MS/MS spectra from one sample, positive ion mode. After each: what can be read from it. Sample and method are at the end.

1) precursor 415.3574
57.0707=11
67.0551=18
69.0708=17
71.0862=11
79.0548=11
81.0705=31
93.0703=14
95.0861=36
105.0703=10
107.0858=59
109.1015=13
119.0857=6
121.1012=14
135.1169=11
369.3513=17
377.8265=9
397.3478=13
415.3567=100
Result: The ion is C28H47O2+. Class: Steroids and steroid derivatives. RT 430 s.
Annotated peaks: 57.0707 C4H9+ | 67.0551 C5H7+ | 69.0708 C5H9+ | 71.0862 C5H11+ | 79.0548 C6H7+ | 81.0705 C6H9+ | 93.0703 C7H9+ | 95.0861 C7H11+ | 105.0703 C8H9+ | 107.0858 C8H11+ | 109.1015 C8H13+ | 119.0857 C9H11+ | 121.1012 C9H13+ | 135.1169 C10H15+ | 369.3513 C27H45+ loss of CH2O2 | 397.3478 C28H45O+ loss of H2O | 415.3567 C28H47O2+ (precursor)

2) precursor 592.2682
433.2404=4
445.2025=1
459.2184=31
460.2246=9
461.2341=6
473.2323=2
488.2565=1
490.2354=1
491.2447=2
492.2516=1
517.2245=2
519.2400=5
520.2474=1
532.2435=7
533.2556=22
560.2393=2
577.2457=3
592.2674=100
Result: No annotation. RT 376 s.

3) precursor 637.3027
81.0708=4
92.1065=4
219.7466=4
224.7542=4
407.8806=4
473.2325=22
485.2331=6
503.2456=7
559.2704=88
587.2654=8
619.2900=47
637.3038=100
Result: Likely formula C37H40N4O6 ([M+H]+, ion C37H41N4O6+). Class: Tetrapyrroles and derivatives. RT 402 s.
Annotated peaks: 81.0708 C6H9+ | 473.2325 C30H33O5+ | 587.2654 C36H35N4O4+ loss of CH6O2 | 637.3038 C37H41N4O6+ (precursor)

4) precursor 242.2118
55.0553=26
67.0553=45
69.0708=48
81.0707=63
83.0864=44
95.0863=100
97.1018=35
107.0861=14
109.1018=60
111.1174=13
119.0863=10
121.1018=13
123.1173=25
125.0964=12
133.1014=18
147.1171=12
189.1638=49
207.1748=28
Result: The ion is C14H28NO2+. RT 333 s.
Annotated peaks: 55.0553 C4H7+ | 67.0553 C5H7+ | 69.0708 C5H9+ | 81.0707 C6H9+ | 83.0864 C6H11+ | 95.0863 C7H11+ | 97.1018 C7H13+ | 107.0861 C8H11+ | 109.1018 C8H13+ | 111.1174 C8H15+ | 119.0863 C9H11+ | 121.1018 C9H13+ | 123.1173 C9H15+ | 125.0964 C8H13O+ | 133.1014 C10H13+ | 147.1171 C11H15+ loss of C3H13NO2 | 189.1638 C14H21+ loss of 2 H2O + NH3 | 207.1748 C14H23O+ loss of H2O + NH3

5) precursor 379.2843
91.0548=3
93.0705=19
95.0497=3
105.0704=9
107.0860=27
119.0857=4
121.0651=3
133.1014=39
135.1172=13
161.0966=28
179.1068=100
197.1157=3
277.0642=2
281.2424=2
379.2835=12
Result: Ion formula probably C23H39O4+. RT 385 s.
Annotated peaks: 93.0705 C7H9+ | 105.0704 C8H9+ | 107.0860 C8H11+ | 133.1014 C10H13+ | 135.1172 C10H15+ | 161.0966 C11H13O+ | 179.1068 C11H15O2+ | 379.2835 C23H39O4+ (precursor)

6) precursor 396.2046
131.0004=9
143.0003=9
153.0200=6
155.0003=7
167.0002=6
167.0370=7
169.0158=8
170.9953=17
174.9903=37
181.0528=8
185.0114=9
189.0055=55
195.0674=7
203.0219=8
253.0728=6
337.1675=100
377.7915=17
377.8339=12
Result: No confident match or formula. RT 298 s.

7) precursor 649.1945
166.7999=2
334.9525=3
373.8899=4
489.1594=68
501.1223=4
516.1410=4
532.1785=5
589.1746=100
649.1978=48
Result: No annotation. RT 372 s.

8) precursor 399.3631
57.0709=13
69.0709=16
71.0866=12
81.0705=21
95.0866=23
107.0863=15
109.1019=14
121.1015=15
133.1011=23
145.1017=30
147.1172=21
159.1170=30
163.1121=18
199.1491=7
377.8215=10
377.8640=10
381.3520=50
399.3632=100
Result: The ion is C28H47O+. Class: Steroids and steroid derivatives. RT 414 s.
Annotated peaks: 57.0709 C4H9+ | 69.0709 C5H9+ | 71.0866 C5H11+ | 81.0705 C6H9+ | 95.0866 C7H11+ | 107.0863 C8H11+ | 109.1019 C8H13+ | 121.1015 C9H13+ | 133.1011 C10H13+ | 145.1017 C11H13+ | 147.1172 C11H15+ | 159.1170 C12H15+ | 163.1121 C11H15O+ | 199.1491 C15H19+ | 381.3520 C28H45+ loss of H2O | 399.3632 C28H47O+ (precursor)

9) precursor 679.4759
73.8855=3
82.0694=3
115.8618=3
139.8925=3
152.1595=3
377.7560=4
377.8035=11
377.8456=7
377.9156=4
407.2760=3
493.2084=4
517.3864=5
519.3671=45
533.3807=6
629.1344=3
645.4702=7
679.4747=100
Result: Unknown. RT 425 s.

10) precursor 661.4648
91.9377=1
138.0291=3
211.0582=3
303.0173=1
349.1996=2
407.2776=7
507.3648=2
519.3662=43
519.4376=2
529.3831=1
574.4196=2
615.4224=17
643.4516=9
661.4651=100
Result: Likely formula C37H66O8 ([M+Na]+, ion C37H66NaO8+). Class: Fatty Acyls. RT 416 s.
Annotated peaks: 211.0582 C8H12NaO5+ | 349.1996 C18H30NaO5+ | 407.2776 C22H40NaO5+ | 507.3648 C28H52NaO6+ | 519.3662 C29H52NaO6+ | 519.4376 C31H60NaO4+ | 615.4224 C35H60NaO7+ loss of C2H6O | 661.4651 C37H66NaO8+ (precursor)
Possible structures for C37H66O8 [M+Na]+ (probability): CCCCCCCCCCCCCCCC(=O)OCC(O)COC(=O)CC=CCC1C(O)CC(O)C1C=CC(O)CCCCC (10%) | Bullatalicin, CCCCCCCCCCC(O)C1CCC(C(O)CCC(O)C2CCC(CCCCCCCC(O)CC3=CC(C)OC3=O)O2)O1 (7%) | CCCCCCCCCCCCCCCC(=O)OC(CO)COC(=O)CC=CCC1C(O)CC(O)C1C=CC(O)CCCCC (5%) | not listed (78%)

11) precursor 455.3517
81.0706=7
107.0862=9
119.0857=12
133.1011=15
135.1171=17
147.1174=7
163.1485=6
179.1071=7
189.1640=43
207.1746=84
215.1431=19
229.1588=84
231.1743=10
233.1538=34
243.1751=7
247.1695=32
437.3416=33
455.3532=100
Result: The ion is C30H47O3+. Class: Prenol lipids. RT 333 s.
Annotated peaks: 81.0706 C6H9+ | 107.0862 C8H11+ | 119.0857 C9H11+ | 133.1011 C10H13+ | 135.1171 C10H15+ | 147.1174 C11H15+ | 163.1485 C12H19+ | 179.1071 C11H15O2+ | 189.1640 C14H21+ | 207.1746 C14H23O+ | 215.1431 C15H19O+ | 229.1588 C16H21O+ | 231.1743 C16H23O+ | 233.1538 C15H21O2+ | 243.1751 C17H23O+ | 247.1695 C16H23O2+ | 437.3416 C30H45O2+ loss of H2O | 455.3532 C30H47O3+ (precursor)

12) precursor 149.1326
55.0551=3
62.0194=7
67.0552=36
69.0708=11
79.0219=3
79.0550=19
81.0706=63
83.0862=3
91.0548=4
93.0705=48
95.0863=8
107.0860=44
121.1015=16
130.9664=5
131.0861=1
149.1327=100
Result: The ion is C11H17+. RT 282 s.
Annotated peaks: 55.0551 C4H7+ loss of C7H10 | 67.0552 C5H7+ loss of C6H10 | 69.0708 C5H9+ loss of C6H8 | 79.0550 C6H7+ loss of C5H10 | 81.0706 C6H9+ loss of C5H8 | 83.0862 C6H11+ loss of C5H6 | 91.0548 C7H7+ loss of C4H10 | 93.0705 C7H9+ loss of C4H8 | 95.0863 C7H11+ loss of C4H6 | 107.0860 C8H11+ loss of C3H6 | 121.1015 C9H13+ loss of C2H4 | 149.1327 C11H17+ (precursor)

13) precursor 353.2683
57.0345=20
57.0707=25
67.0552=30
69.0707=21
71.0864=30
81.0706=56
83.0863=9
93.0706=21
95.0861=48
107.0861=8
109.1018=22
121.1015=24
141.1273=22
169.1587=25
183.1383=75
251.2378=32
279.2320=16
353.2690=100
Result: The ion is C21H37O4+. RT 288 s.
Annotated peaks: 57.0345 C3H5O+ | 57.0707 C4H9+ | 67.0552 C5H7+ | 69.0707 C5H9+ | 71.0864 C5H11+ | 81.0706 C6H9+ | 83.0863 C6H11+ | 93.0706 C7H9+ | 95.0861 C7H11+ | 107.0861 C8H11+ | 109.1018 C8H13+ | 121.1015 C9H13+ | 141.1273 C9H17O+ | 169.1587 C11H21O+ | 183.1383 C11H19O2+ | 251.2378 C17H31O+ | 279.2320 C18H31O2+ loss of C3H6O2 | 353.2690 C21H37O4+ (precursor)

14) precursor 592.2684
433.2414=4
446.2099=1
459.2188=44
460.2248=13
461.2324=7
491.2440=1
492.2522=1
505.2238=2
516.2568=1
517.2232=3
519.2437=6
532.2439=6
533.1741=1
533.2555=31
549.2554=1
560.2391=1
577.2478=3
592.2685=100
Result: Unassigned. RT 373 s.

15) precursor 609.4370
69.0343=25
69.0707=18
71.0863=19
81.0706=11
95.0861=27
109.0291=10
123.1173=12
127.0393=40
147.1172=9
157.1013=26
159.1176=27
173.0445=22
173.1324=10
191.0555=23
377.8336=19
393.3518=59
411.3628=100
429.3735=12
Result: Likely formula C35H60O8 ([M+H]+, ion C35H61O8+). Class: Steroids and steroid derivatives. RT 388 s.
Annotated peaks: 69.0343 C4H5O+ | 69.0707 C5H9+ | 71.0863 C5H11+ | 81.0706 C6H9+ | 95.0861 C7H11+ | 109.0291 C6H5O2+ | 123.1173 C9H15+ | 127.0393 C6H7O3+ | 147.1172 C11H15+ | 157.1013 C12H13+ | 159.1176 C12H15+ | 173.0445 C7H9O5+ | 173.1324 C13H17+ | 191.0555 C7H11O6+ | 411.3628 C29H47O+ | 429.3735 C29H49O2+

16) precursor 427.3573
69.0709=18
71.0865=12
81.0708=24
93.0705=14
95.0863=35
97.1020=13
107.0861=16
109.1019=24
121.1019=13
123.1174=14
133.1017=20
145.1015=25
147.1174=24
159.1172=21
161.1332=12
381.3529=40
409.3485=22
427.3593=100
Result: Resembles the [M+H-H2O]+ spectrum of 7alpha-Hydroxycholesterol (CC(C)CCCC(C)C1CCC2C3C(O)C=C4CC(O)CCC4(C)C3CCC12C, m/z 385.3465); the precursor differs by +C2H2O. Ion formula C29H47O2+. The scaffold is a hypothesis. RT 362 s.
Annotated peaks: 69.0709 C5H9+ | 71.0865 C5H11+ | 81.0708 C6H9+ | 93.0705 C7H9+ | 95.0863 C7H11+ | 97.1020 C7H13+ | 107.0861 C8H11+ | 109.1019 C8H13+ | 121.1019 C9H13+ | 123.1174 C9H15+ | 133.1017 C10H13+ | 145.1015 C11H13+ | 147.1174 C11H15+ | 159.1172 C12H15+ | 161.1332 C12H17+ | 409.3485 C29H45O+ loss of H2O | 427.3593 C29H47O2+ (precursor)

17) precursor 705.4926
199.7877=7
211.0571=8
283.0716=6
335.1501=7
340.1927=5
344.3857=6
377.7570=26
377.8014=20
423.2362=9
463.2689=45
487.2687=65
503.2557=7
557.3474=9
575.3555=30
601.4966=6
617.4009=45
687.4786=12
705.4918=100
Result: Not annotated. RT 408 s.

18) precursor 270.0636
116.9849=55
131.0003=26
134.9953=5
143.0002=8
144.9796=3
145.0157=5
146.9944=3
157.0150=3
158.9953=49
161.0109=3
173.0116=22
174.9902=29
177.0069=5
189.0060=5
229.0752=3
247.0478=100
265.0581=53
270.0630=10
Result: No confident match or formula. RT 302 s.

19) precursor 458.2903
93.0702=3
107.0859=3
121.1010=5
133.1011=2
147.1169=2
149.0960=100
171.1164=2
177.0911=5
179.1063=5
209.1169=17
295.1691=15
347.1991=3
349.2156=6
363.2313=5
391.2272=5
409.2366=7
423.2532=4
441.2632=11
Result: Likely formula C27H36O5 ([M+NH4]+, ion C27H40NO5+). RT 277 s.
Annotated peaks: 121.1010 C9H13+ | 149.0960 C10H13O+ | 177.0911 C11H13O2+ | 209.1169 C12H17O3+ | 295.1691 C20H23O2+ | 349.2156 C24H29O2+ | 363.2313 C25H31O2+ loss of C2H9NO3 | 391.2272 C26H31O3+ loss of CH9NO2 | 409.2366 C26H33O4+ loss of CH7NO | 423.2532 C27H35O4+ loss of H2O + NH3 | 441.2632 C27H37O5+ loss of NH3

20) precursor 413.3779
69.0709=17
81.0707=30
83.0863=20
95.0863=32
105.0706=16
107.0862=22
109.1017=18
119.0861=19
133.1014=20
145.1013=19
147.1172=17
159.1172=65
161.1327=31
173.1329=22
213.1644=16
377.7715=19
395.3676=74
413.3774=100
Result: Level 3: related to the [M+H-H2O]+ ion of 7alpha-Hydroxycholesterol, CC(C)CCCC(C)C1CCC2C3C(O)C=C4CC(O)CCC4(C)C3CCC12C, with +C2H4 (+28.0313 Da). That gives C29H49O+. RT 427 s.
Annotated peaks: 69.0709 C5H9+ | 81.0707 C6H9+ | 83.0863 C6H11+ | 95.0863 C7H11+ | 105.0706 C8H9+ | 107.0862 C8H11+ | 109.1017 C8H13+ | 119.0861 C9H11+ | 133.1014 C10H13+ | 145.1013 C11H13+ | 147.1172 C11H15+ | 159.1172 C12H15+ | 161.1327 C12H17+ | 173.1329 C13H17+ | 213.1644 C16H21+ | 395.3676 C29H47+ loss of H2O | 413.3774 C29H49O+ (precursor)

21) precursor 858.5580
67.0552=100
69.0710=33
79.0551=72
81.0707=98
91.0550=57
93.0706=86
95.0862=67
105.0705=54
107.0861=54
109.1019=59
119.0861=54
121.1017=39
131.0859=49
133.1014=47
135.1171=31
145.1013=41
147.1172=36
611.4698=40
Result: Level 3: related to the [M+NH4]+ ion of 26-(Hexopyranosyloxy)-1,21-dihydroxy-9,19-cyclolanost-24-en-3-yl hexopyranoside, CC(=CCCC(CO)C1CCC2(C)C3CCC4C(C)(C)C(OC5OC(CO)C(O)C(O)C5O)CC(O)C45CC35CCC12C)COC1OC(CO)C(O)C(O)C1O, with +C3H6 (+42.0470 Da). That gives C45H76O14 ([M+NH4]+). The scaffold is a hypothesis. RT 350 s.
Annotated peaks: 67.0552 C5H7+ | 69.0710 C5H9+ | 79.0551 C6H7+ | 81.0707 C6H9+ | 91.0550 C7H7+ | 93.0706 C7H9+ | 95.0862 C7H11+ | 105.0705 C8H9+ | 107.0861 C8H11+ | 109.1019 C8H13+ | 119.0861 C9H11+ | 121.1017 C9H13+ | 131.0859 C10H11+ | 133.1014 C10H13+ | 135.1171 C10H15+ | 145.1013 C11H13+ | 147.1172 C11H15+

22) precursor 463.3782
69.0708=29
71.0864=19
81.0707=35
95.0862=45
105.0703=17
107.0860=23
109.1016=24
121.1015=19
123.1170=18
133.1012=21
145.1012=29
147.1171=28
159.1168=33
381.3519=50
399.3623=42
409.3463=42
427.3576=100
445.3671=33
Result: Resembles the [M+H]+ spectrum of cholestan-6-oxo-3,5-diol (LMST01010126) (CC(C)CCCC(C)C1CCC2C3CC(=O)C4(O)CC(O)CCC4(C)C3CCC12C, m/z 419.3520); the precursor differs by +C2H4O. So [M+H]+ of C29H50O4. The scaffold is a hypothesis. RT 360 s.
Annotated peaks: 69.0708 C5H9+ | 71.0864 C5H11+ | 81.0707 C6H9+ | 95.0862 C7H11+ | 105.0703 C8H9+ | 107.0860 C8H11+ | 109.1016 C8H13+ | 121.1015 C9H13+ | 123.1170 C9H15+ | 133.1012 C10H13+ | 145.1012 C11H13+ | 147.1171 C11H15+ | 159.1168 C12H15+ | 399.3623 C28H47O+ loss of CH2O2 + H2O | 409.3463 C29H45O+ loss of 3 H2O | 427.3576 C29H47O2+ loss of 2 H2O | 445.3671 C29H49O3+ loss of H2O

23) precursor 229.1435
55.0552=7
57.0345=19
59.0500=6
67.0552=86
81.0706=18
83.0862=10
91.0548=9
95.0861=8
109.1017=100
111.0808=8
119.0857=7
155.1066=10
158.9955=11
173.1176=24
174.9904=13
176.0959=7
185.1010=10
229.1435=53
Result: Likely formula C12H20O4 ([M+H]+, ion C12H21O4+). RT 285 s.
Annotated peaks: 55.0552 C4H7+ | 57.0345 C3H5O+ | 59.0500 C3H7O+ | 67.0552 C5H7+ | 81.0706 C6H9+ | 83.0862 C6H11+ | 91.0548 C7H7+ | 95.0861 C7H11+ | 109.1017 C8H13+ | 111.0808 C7H11O+ | 119.0857 C9H11+ | 155.1066 C9H15O2+ loss of C3H6O2 | 173.1176 C9H17O3+ loss of C3H4O | 229.1435 C12H21O4+ (precursor)

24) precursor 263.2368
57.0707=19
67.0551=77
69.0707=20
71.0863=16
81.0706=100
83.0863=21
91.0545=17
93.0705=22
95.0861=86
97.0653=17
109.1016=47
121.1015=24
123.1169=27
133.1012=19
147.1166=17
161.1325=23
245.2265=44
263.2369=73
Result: The ion is C18H31O+. Class: Fatty Acyls. RT 279 s.
Annotated peaks: 57.0707 C4H9+ | 67.0551 C5H7+ | 69.0707 C5H9+ | 71.0863 C5H11+ | 81.0706 C6H9+ | 83.0863 C6H11+ | 91.0545 C7H7+ | 93.0705 C7H9+ | 95.0861 C7H11+ | 97.0653 C6H9O+ | 109.1016 C8H13+ | 121.1015 C9H13+ | 123.1169 C9H15+ | 133.1012 C10H13+ | 147.1166 C11H15+ | 161.1325 C12H17+ | 245.2265 C18H29+ loss of H2O | 263.2369 C18H31O+ (precursor)

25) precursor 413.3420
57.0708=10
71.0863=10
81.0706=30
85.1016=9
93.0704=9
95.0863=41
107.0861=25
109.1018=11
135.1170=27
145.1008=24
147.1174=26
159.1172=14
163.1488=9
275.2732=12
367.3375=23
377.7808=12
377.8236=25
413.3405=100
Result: The ion is C28H45O2+. RT 401 s.
Annotated peaks: 57.0708 C4H9+ | 71.0863 C5H11+ | 81.0706 C6H9+ | 85.1016 C6H13+ | 93.0704 C7H9+ | 95.0863 C7H11+ | 107.0861 C8H11+ | 109.1018 C8H13+ | 135.1170 C10H15+ | 147.1174 C11H15+ | 159.1172 C12H15+ | 163.1488 C12H19+ | 275.2732 C20H35+ | 367.3375 C27H43+ loss of CH2O2 | 413.3405 C28H45O2+ (precursor)
Possible structures for C28H44O2 [M+H]+ (probability): 1alpha-hydroxyvitamin D2, C=C1C(=CC=C2CCCC3(C)C2CCC3C(C)C=CC(C)C(C)C)CC(O)CC1O (19%) | not listed (81%)

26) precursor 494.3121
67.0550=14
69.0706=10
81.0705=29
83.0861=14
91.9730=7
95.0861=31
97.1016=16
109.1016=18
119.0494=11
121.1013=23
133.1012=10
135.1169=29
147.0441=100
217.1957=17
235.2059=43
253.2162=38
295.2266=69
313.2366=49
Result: Likely formula C27H40O7 ([M+NH4]+, ion C27H44NO7+). RT 287 s.
Annotated peaks: 67.0550 C5H7+ | 69.0706 C5H9+ | 81.0705 C6H9+ | 83.0861 C6H11+ | 95.0861 C7H11+ | 97.1016 C7H13+ | 109.1016 C8H13+ | 119.0494 C8H7O+ | 121.1013 C9H13+ | 133.1012 C10H13+ | 135.1169 C10H15+ | 147.0441 C9H7O2+ | 217.1957 C16H25+ | 235.2059 C16H27O+ | 253.2162 C16H29O2+ | 295.2266 C18H31O3+

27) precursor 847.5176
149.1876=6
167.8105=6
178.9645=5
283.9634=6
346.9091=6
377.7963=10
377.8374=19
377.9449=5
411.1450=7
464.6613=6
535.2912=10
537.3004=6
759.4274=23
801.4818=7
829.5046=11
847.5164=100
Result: Unknown. RT 349 s.

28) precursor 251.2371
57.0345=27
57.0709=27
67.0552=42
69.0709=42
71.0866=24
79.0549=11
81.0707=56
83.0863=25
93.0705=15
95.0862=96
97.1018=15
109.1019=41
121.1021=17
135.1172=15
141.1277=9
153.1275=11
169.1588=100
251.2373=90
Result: The ion is C17H31O+. Class: Organooxygen compounds. RT 307 s.
Annotated peaks: 57.0345 C3H5O+ | 57.0709 C4H9+ | 67.0552 C5H7+ | 69.0709 C5H9+ | 71.0866 C5H11+ | 79.0549 C6H7+ | 81.0707 C6H9+ | 83.0863 C6H11+ | 93.0705 C7H9+ | 95.0862 C7H11+ | 97.1018 C7H13+ | 109.1019 C8H13+ | 121.1021 C9H13+ | 135.1172 C10H15+ | 141.1277 C9H17O+ | 153.1275 C10H17O+ loss of C7H14 | 169.1588 C11H21O+ loss of C6H10 | 251.2373 C17H31O+ (precursor)

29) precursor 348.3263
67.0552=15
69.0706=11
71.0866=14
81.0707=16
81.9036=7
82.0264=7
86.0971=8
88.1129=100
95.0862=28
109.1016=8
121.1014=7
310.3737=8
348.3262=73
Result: The ion is C23H42NO+. Class: Fatty Acyls. RT 313 s.
Annotated peaks: 67.0552 C5H7+ | 69.0706 C5H9+ | 71.0866 C5H11+ | 81.0707 C6H9+ | 86.0971 C5H12N+ | 88.1129 C5H14N+ | 95.0862 C7H11+ | 109.1016 C8H13+ | 121.1014 C9H13+ | 348.3262 C23H42NO+ (precursor)

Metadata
Source: Nuxia coriacea
Instrument: Q Exactive
Preparation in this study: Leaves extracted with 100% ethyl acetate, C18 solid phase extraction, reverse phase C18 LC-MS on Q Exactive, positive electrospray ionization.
Material: leaves
Extract: ethyl acetate (100%)
Method: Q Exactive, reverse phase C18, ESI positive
Data set: sdiv ecometabolomics toydataset
MassIVE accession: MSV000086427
